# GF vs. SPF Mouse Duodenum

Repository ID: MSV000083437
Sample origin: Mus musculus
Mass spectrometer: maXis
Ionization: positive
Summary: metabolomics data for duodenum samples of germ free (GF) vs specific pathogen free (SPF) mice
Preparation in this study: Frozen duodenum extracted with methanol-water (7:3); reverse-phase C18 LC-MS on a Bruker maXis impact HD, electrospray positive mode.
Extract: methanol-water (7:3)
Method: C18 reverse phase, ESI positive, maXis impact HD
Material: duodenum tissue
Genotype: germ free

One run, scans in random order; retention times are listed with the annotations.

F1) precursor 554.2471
strong (>30%): 554.248 [C26H33FN9O2S+ precursor] 536.233 [C26H31FN9OS+ loss of H2O] 126.023 [C5H3FN2O+•]
medium (5-30%): 537.240 532.374 519.226 [C26H31N8O2S+ loss of H2FN] 518.307 518.231 500.217 480.277 [C25H33FN8O+•] 463.296 462.264 [C25H31FN8+•] 440.154 438.162 [C20H21FN9S+] 355.260 [C20H31N6+] 337.252 319.239 278.144 257.143 249.117 [C12H17N4S+] 218.198 [C9H24N5O+] 208.067 200.153 197.873 185.161 183.142 161.136 [C9H21S+] 159.119 [C9H16FO+] 159.078 148.078 [C6H14NOS+] 147.997 [C3H3FN3OS+] 147.139 [C8H19O2+] 147.117 [C11H15+] 141.066 [C6H9N2O2+] 131.087 [C7H12FO+] 104.108
F2) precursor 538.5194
strong (>30%): 311.287 282.279 [C18H36NO+] 264.268 [C18H34N+]
medium (5-30%): 499.254 492.336 489.350 482.798 399.858 399.278 381.794 336.807 296.906 293.171 292.793 284.305 283.284 281.288 280.267 270.879 264.314 257.264 256.247 252.270 251.119 224.896 196.859 184.987 176.061 170.961 168.191 135.119 134.014 128.950 99.010 98.014 90.975
F3) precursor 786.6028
strong (>30%): 184.074 [C5H15NO4P+]
medium (5-30%): 724.501 721.989 608.393 605.553 594.054 516.376 514.904 480.117 479.255 473.286 468.558 464.273 451.205 445.304 395.891 381.306 342.296 328.924 328.845 291.225 258.814 258.111 [C8H21NO6P+] 215.185 189.161 185.082 161.958 147.115 139.116 128.047 [C2H11NO3P+] 126.146 126.026 125.004 118.086 [C5H12NO2+] 117.094 95.005
F4) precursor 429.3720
strong (>30%): 165.091 [C10H13O2+]
medium (5-30%): 408.033 381.348 365.211 333.664 324.323 309.289 262.969 254.990 232.136 222.012 205.122 [C13H17O2+] 203.126 193.143 187.116 187.037 176.154 166.094 163.077 144.881 137.099 129.056 125.061 123.121 120.088 113.000 109.106 107.969 98.099 64.931
weak (<5%): 427.313 371.160 325.332 167.154 85.028 [C4H5O2+]
F5) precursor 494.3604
strong (>30%): 323.349 322.347 [C22H44N+]
medium (5-30%): 494.357 [C25H53NO6P+ precursor] 476.351 [C25H51NO5P+ loss of H2O] 420.319 341.360 340.354 324.356 188.074 184.072 155.012 142.027 [C2H9NO4P+] 95.086 [C7H11+]
weak (<5%): 478.385 459.820 456.323 454.253 453.318 321.254 [C17H38O3P+] 271.217 270.968 193.038 159.008 146.056 140.138 132.988 121.100 119.957 114.066 111.117 [C8H15+] 109.101 [C8H13+] 104.141 104.105 98.983 84.077 56.017
F6) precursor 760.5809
strong (>30%): 184.072 [C5H15NO4P+]
medium (5-30%): 760.586 [C42H83NO8P+ precursor] 757.520 661.481 [C36H70O8P+ loss of C6H13N] 623.504 617.567 593.099 560.429 558.831 535.140 504.287 462.856 453.220 439.217 437.195 421.274 402.734 369.333 342.159 330.982 329.931 325.035 284.819 264.897 259.966 205.054 198.027 185.068 174.008 167.105 157.119 146.056 124.997 87.043 [C4H7O2+] 67.048 48.057
F7) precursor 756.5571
strong (>30%): 756.557 [C42H79NO8P+ precursor]
medium (5-30%): 719.868 694.768 627.809 619.553 598.902 583.187 550.277 527.293 526.739 525.303 509.810 493.042 477.072 449.234 445.899 421.318 421.216 412.123 405.187 385.146 358.736 344.830 339.150 290.326 284.809 264.266 258.277 250.905 233.175 [C12H25O4+] 188.025 185.084 [C12H11NO+•] 184.074 [C5H15NO4P+] 159.119 140.967 101.070

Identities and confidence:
F1 (554.2471): Formula only (level 4): ion C26H33FN9O2S+; adduct uncertain. RT 264 s.
F2 (538.5194): Head-group and chain ions give ceramide: Cer 18:1;O2/16:0, C34H67NO3, [M+H]+. RT 759 s.
F3 (786.6028): Lipid: PC 36:2 (C44H84NO8P, [M+H]+). Only the total of carbons and double bonds is known. RT 558 s.
F4 (429.3720): Composition C29H49O2+; not identified further. (p = 0.95). RT 465 s.
F5 (494.3604): [M+H]+ of LPE O-20:1, C25H52NO6P. (p = 0.91). RT 500 s.
F6 (760.5809): Lipid: PC 34:1 (C42H82NO8P, [M+H]+). Only the total of carbons and double bonds is known. RT 566 s.
F7 (756.5571): Fragments are those of a phosphatidylcholine. Mass fits PC 34:3, C42H78NO8P, as [M+H]+. RT 613 s.
